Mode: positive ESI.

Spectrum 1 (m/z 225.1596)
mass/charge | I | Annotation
193.1333 | 1000 | C11H17N2O+ (CH4O lost)
225.1595 | 306 | precursor
137.0704 | 277 | C7H9N2O+ (C5H12O lost)
166.1096 | 234 | C9H14N2O+•
165.1015 | 176 | C9H13N2O+ (C3H8O lost)
179.1183 | 158 | C10H15N2O+ (C2H6O lost)
208.1567 | 144 | C12H20N2O+•
123.0560 | 110 | C6H7N2O+
182.1048 | 109 | C9H14N2O2+•
207.1486 | 84 | C12H19N2O+ (H2O lost)
151.0860 | 67 | C8H11N2O+ (C4H10O lost)
179.1545 | 47 | C11H19N2+ (CH2O2 lost)
57.0693 | 46 | C4H9+
178.1105 | 40 | 
183.1124 | 38 | 
-> Ion formula C12H21N2O2+; adduct and structure open. Confidence 1.00. Elutes at 11.7 min.

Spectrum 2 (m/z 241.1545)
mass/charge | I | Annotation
137.0705 | 1000 | C7H9N2O+
169.0968 | 866 | C8H13N2O2+ (C4H8O lost)
152.0943 | 540 | C8H12N2O+•
110.0465 | 518 | C5H6N2O+•
151.0860 | 457 | C8H11N2O+ (C4H10O2 lost)
164.0941 | 332 | C9H12N2O+•
206.1408 | 306 | C12H18N2O+•
73.0647 | 291 | C4H9O+
109.0391 | 277 | C5H5N2O+
223.1435 | 275 | C12H19N2O2+ (H2O lost)
123.0541 | 234 | C6H7N2O+
123.0908 | 221 | C7H11N2+
81.0436 | 217 | C4H5N2+
82.0640 | 206 | C5H8N+
205.1307 | 201 | 
241.1550 | 198 | precursor
191.1183 | 189 | C11H15N2O+ (CH6O2 lost)
127.0504 | 184 | C5H7N2O2+
97.0637 | 143 | C6H9O+
163.0854 | 130 | C9H11N2O+ (C3H10O2 lost)
165.1031 | 121 | 
96.0820 | 120 | 
67.0533 | 113 | C5H7+
69.0447 | 104 | C3H5N2+
149.1079 | 103 | C9H13N2+ (C3H8O3 lost)
137.0343 | 97 | 
180.0900 | 92 | 
178.1442 | 86 | 
169.0352 | 82 | 
85.0385 | 77 | C3H5N2O+
43.0534 | 70 | C3H7+
139.0845 | 69 | 
79.0542 | 61 | C6H7+
136.1010 | 60 | 
141.1037 | 60 | 
82.0274 | 57 | 
-> Ion C12H21N2O3+, likely [M+H]+ of C12H20N2O3; structure open. Confidence 0.95. Elutes at 11.8 min.
Possible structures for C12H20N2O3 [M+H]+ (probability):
  Neohydroxyaspergillic Acid, CC(C)Cc1ncc(C(O)C(C)C)n(O)c1=O: 19%
  CCC(C)(O)c1cnc(CC(C)C)c(=O)n1O: 16%
  other: 65%

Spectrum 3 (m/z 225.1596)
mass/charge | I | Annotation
193.1331 | 1000 | C11H17N2O+ (CH4O lost)
225.1596 | 517 | precursor
137.0704 | 248 | C7H9N2O+ (C5H12O lost)
165.1020 | 219 | C9H13N2O+ (C3H8O lost)
207.1493 | 130 | C12H19N2O+ (H2O lost)
166.1094 | 119 | C9H14N2O+•
179.1182 | 113 | C10H15N2O+ (C2H6O lost)
208.1567 | 97 | 
179.1539 | 82 | C11H19N2+ (CH2O2 lost)
95.0591 | 44 | 
182.1033 | 44 | 
138.9629 | 41 | 
43.0540 | 40 | C3H7+
153.0693 | 40 | 
151.0856 | 39 | 
57.0701 | 37 | 
79.0541 | 30 | 
-> Ion formula C12H21N2O2+; adduct and structure open. Class: Diazines. Confidence 1.00. Elutes at 11.7 min.

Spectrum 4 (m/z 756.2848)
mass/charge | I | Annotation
756.2883 | 1000 | precursor
370.0501 | 112 | 
375.1613 | 111 | 
669.2410 | 98 | C36H32F3N6O4+ (C2H5N3O lost)
253.9894 | 97 | 
209.1327 | 91 | 
359.0621 | 87 | 
639.1938 | 86 | C34H26F3N6O4+
469.0546 | 78 | 
604.1967 | 74 | 
335.0564 | 71 | 
498.2180 | 65 | 
374.0642 | 62 | 
493.0818 | 59 | C21H11F2N8O5+
334.0514 | 57 | 
631.1834 | 56 | C36H24F3N5O3+•
738.2763 | 55 | C38H35F3N9O4+ (H2O lost)
373.0742 | 53 | 
348.0727 | 52 | 
385.0730 | 52 | 
388.0993 | 51 | 
505.0930 | 50 | C28H14FN4O5+
725.3174 | 47 | 
242.9893 | 46 | 
611.1672 | 46 | 
346.0444 | 45 | 
453.0597 | 41 | 
563.1163 | 40 | C31H17F2N4O5+
485.1624 | 40 | 
319.0244 | 38 | 
277.0301 | 38 | 
226.0840 | 38 | 
275.0703 | 37 | 
372.0721 | 36 | 
703.2480 | 36 | C34H32F3N9O5+•
257.0142 | 35 | 
-> Level 4: C38H36F3N9O5 | [M+H]+. Elutes at 11.8 min.

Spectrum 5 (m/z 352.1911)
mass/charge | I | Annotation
216.0658 | 1000 | C12H10NO3+
352.1909 | 923 | precursor
230.0814 | 166 | C13H12NO3+
270.1126 | 92 | C16H16NO3+ (C6H10 lost)
244.0965 | 79 | C14H14NO3+
296.1281 | 61 | C18H18NO3+ (C4H8 lost)
258.1124 | 55 | C15H16NO3+ (C7H10 lost)
280.1329 | 35 | 
95.0854 | 34 | 
335.1880 | 33 | 
256.0966 | 30 | 
-> Ion formula C22H26NO3+; adduct and structure open. Confidence 0.99. Elutes at 11.8 min.

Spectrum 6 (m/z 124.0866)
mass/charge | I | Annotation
124.0871 | 1000 | precursor
42.0331 | 851 | C2H4N+ (C4H6N2 lost)
83.0597 | 475 | C4H7N2+ (C2H3N lost)
107.0600 | 148 | C6H7N2+ (NH3 lost)
66.0337 | 52 | C4H4N+ (C2H6N2 lost)
-> Ion formula C6H10N3+; adduct and structure open. Confidence 1.00. Elutes at 11.8 min.

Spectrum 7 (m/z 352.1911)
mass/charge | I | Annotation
216.0658 | 1000 | C12H10NO3+
352.1913 | 920 | precursor
230.0815 | 155 | C13H12NO3+
270.1128 | 83 | C16H16NO3+ (C6H10 lost)
244.0968 | 75 | C14H14NO3+
296.1277 | 55 | C18H18NO3+ (C4H8 lost)
258.1126 | 51 | C15H16NO3+ (C7H10 lost)
335.1878 | 38 | 
280.1327 | 38 | 
-> Ion formula C22H26NO3+; adduct and structure open. Confidence 0.99. Elutes at 11.7 min.

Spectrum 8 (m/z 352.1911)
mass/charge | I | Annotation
216.0659 | 1000 | C12H10NO3+
352.1914 | 889 | precursor
230.0816 | 150 | C13H12NO3+
270.1125 | 78 | C16H16NO3+ (C6H10 lost)
244.0967 | 75 | C14H14NO3+
296.1280 | 58 | C18H18NO3+ (C4H8 lost)
258.1126 | 43 | C15H16NO3+ (C7H10 lost)
95.0854 | 39 | 
335.1884 | 38 | 
280.1330 | 36 | 
-> Ion formula C22H26NO3+; adduct and structure open. Confidence 0.99. Elutes at 11.8 min.

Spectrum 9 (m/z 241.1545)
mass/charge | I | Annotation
169.0970 | 1000 | C8H13N2O2+ (C4H8O lost)
152.0940 | 658 | C8H12N2O+•
137.0706 | 635 | C7H9N2O+
110.0468 | 604 | C5H6N2O+•
123.0920 | 425 | C7H11N2+
151.0865 | 423 | C8H11N2O+ (C4H10O2 lost)
241.1543 | 396 | precursor
96.0806 | 383 | C6H10N+
109.0390 | 319 | C5H5N2O+
82.0641 | 289 | C5H8N+
206.1406 | 252 | C12H18N2O+•
95.0721 | 222 | 
181.0966 | 215 | C9H13N2O2+ (C3H8O lost)
73.0644 | 184 | C4H9O+
55.0543 | 164 | C4H7+
191.1178 | 157 | C11H15N2O+ (CH6O2 lost)
163.0876 | 151 | 
223.1436 | 104 | C12H19N2O2+ (H2O lost)
56.0498 | 104 | C3H6N+
139.0846 | 103 | 
140.0565 | 94 | 
133.0771 | 91 | 
125.0699 | 91 | C6H9N2O+
123.0530 | 84 | 
94.0662 | 80 | 
153.0660 | 78 | C7H9N2O2+ (C5H12O lost)
106.0653 | 74 | C7H8N+
81.0446 | 72 | C4H5N2+
57.0693 | 72 | C4H9+
164.0937 | 71 | 
179.1163 | 65 | 
150.0770 | 59 | 
153.1017 | 56 | C8H13N2O+ (C4H8O2 lost)
205.1334 | 56 | C12H17N2O+ (2 H2O lost)
165.1023 | 56 | C9H13N2O+ (C3H8O2 lost)
124.0762 | 51 | C7H10NO+
-> Ion C12H21N2O3+, likely [M+H]+ of C12H20N2O3; structure open. Class: Diazines. Confidence 0.95. Elutes at 11.8 min.
Possible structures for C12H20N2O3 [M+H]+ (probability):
  Neohydroxyaspergillic Acid, CC(C)Cc1ncc(C(O)C(C)C)n(O)c1=O: 19%
  CCC(C)(O)c1cnc(CC(C)C)c(=O)n1O: 16%
  other: 65%

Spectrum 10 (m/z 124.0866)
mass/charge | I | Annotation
42.0331 | 1000 | C2H4N+ (C4H6N2 lost)
124.0866 | 696 | precursor
83.0607 | 447 | C4H7N2+ (C2H3N lost)
107.0589 | 135 | 
66.0338 | 36 | 
-> Ion formula C6H10N3+; adduct and structure open. Confidence 1.00. Elutes at 11.8 min.

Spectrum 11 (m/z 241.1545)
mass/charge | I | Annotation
81.0448 | 1000 | C4H5N2+
110.0465 | 802 | C5H6N2O+•
137.0701 | 665 | C7H9N2O+
94.0645 | 520 | C6H8N+
43.0535 | 407 | C3H7+
54.0335 | 348 | C3H4N+
84.0807 | 293 | C5H10N+
73.0640 | 289 | C4H9O+
57.0702 | 275 | C4H9+
123.0556 | 192 | C6H7N2O+
109.0393 | 177 | C5H5N2O+
108.0688 | 171 | C6H8N2+•
55.0546 | 162 | C4H7+
191.1161 | 154 | 
107.0613 | 140 | 
149.0705 | 139 | 
135.0920 | 138 | C8H11N2+
82.0524 | 135 | 
95.0714 | 133 | 
96.0810 | 128 | C6H10N+
67.0541 | 123 | C5H7+
41.0384 | 121 | C3H5+
149.1051 | 117 | 
65.0382 | 108 | C5H5+
112.0782 | 99 | 
42.0331 | 98 | C2H4N+
183.0670 | 94 | 
97.0658 | 84 | 
71.0600 | 74 | C3H7N2+
83.0733 | 73 | 
159.0559 | 73 | 
139.0486 | 70 | 
95.0583 | 69 | 
111.0558 | 66 | C5H7N2O+
113.0325 | 61 | 
180.1221 | 60 | 
-> Ion C12H21N2O3+, likely [M+H]+ of C12H20N2O3; structure open. Confidence 0.90. Elutes at 11.8 min.
Possible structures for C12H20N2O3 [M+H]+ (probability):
  CCC(C)(O)c1cnc(CC(C)C)c(=O)n1O: 23%
  Neohydroxyaspergillic Acid, CC(C)Cc1ncc(C(O)C(C)C)n(O)c1=O: 19%
  other: 58%

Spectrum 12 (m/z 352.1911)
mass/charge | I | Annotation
216.0659 | 1000 | C12H10NO3+
352.1913 | 858 | precursor
230.0815 | 172 | C13H12NO3+
270.1126 | 89 | C16H16NO3+ (C6H10 lost)
244.0967 | 79 | C14H14NO3+
296.1287 | 58 | C18H18NO3+ (C4H8 lost)
258.1127 | 50 | C15H16NO3+ (C7H10 lost)
335.1879 | 37 | 
95.0854 | 35 | 
280.1323 | 31 | 
-> Ion formula C22H26NO3+; adduct and structure open. Confidence 0.99. Elutes at 11.8 min.

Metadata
Organism or sample type: Aspergillus section Flavi
MS platform: Agilent Quadrupole Time-of-Flight LC/MS
Time: 7 days
Medium: Czapek yeast agar (CYA)
Material: agar culture plugs
Extract: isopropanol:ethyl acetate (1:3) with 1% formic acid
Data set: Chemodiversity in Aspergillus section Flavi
